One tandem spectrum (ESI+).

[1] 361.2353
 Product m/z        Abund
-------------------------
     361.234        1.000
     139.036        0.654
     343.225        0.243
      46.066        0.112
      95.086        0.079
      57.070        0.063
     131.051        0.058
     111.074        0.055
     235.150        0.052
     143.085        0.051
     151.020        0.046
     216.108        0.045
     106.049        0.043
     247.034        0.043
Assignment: The ion is C20H34NaO4+.
Assigned peaks: 361.234 precursor; 343.225 C20H32NaO3+; 143.085 C11H11+; 139.036 C5H8NaO3+; 95.086 C7H11+; 57.070 C4H9+

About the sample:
Organism: Homo sapiens
Instrument: 6545 Q-TOF LC/MS
Dose: 40 uL injection
Study: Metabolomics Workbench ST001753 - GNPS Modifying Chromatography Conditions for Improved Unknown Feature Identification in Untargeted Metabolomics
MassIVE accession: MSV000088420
